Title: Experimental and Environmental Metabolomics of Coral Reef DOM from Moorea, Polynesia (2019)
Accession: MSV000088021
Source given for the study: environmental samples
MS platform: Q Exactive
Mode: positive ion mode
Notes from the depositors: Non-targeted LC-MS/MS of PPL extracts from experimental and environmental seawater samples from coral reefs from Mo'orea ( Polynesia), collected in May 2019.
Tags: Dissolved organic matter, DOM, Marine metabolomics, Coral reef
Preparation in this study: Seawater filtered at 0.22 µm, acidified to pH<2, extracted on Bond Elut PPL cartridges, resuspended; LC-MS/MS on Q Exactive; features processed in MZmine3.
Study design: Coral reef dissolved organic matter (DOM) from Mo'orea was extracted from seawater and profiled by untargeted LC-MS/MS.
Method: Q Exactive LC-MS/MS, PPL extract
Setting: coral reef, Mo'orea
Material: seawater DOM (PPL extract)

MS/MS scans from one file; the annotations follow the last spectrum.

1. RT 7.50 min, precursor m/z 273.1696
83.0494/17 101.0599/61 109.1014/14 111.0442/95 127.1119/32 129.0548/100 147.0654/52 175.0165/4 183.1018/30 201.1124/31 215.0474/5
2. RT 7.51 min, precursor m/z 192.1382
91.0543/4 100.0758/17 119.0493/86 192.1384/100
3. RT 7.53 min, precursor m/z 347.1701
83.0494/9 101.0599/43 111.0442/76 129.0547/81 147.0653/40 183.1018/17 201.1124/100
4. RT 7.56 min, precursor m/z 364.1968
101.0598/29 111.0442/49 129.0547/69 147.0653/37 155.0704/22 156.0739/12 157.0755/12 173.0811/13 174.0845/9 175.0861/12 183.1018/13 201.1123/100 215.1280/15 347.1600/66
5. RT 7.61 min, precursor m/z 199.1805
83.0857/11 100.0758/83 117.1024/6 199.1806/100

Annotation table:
1 (273.1696): The ion is C14H25O5+. Confidence 0.98.
Assigned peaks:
201.1124 C10H17O4+ (C4H8O lost)
183.1018 C10H15O3+ (C4H10O2 lost)
147.0654 C6H11O4+
127.1119 C8H15O+
111.0442 C6H7O2+
109.1014 C8H13+
101.0599 C5H9O2+
83.0494 C5H7O+
2 (192.1382): [M+H]+ of C12H17NO: DEET, CCN(CC)C(=O)c1cccc(C)c1. Confidence 0.94.
Candidates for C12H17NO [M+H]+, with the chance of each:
DEET, CCN(CC)C(=O)c1cccc(C)c1 0.94
not listed 0.06
Assigned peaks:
192.1384 C12H18NO+ (precursor)
119.0493 C8H7O+ from *C(=O)c1cccc(C)c1
100.0758 C5H10NO+ from *C(=O)N(CC)CC
91.0543 C7H7+ from *c1cccc(C)c1
3 (347.1701): The ion is C16H27O8+. Confidence 1.00.
Assigned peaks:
201.1124 C10H17O4+
183.1018 C10H15O3+
147.0653 C6H11O4+
111.0442 C6H7O2+
101.0599 C5H9O2+
83.0494 C5H7O+
4 (364.1968): Likely formula C16H26O8 ([M+NH4]+, ion C16H30NO8+). Confidence 0.98.
Assigned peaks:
215.1280 C11H19O4+
201.1123 C10H17O4+
183.1018 C10H15O3+
173.0811 C8H13O4+
155.0704 C8H11O3+
147.0653 C6H11O4+
111.0442 C6H7O2+
101.0598 C5H9O2+
5 (199.1805): Likely formula C11H22N2O ([M+H]+, ion C11H23N2O+).
Candidates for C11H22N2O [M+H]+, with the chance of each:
O=CNCCCCNC1CCCCC1 (in silico) 0.07
5-(cyclohexylamino)pentanamide, NC(=O)CCCCNC1CCCCC1 0.04
N-[3-(cyclohexylamino)propyl]acetamide, CC(=O)NCCCNC1CCCCC1 (in silico) 0.04
not listed 0.85
Assigned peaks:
199.1806 C11H23N2O+ (precursor)
117.1024 C5H13N2O+ (C6H10 lost)
100.0758 C5H10NO+ (C6H13N lost)
83.0857 C6H11+
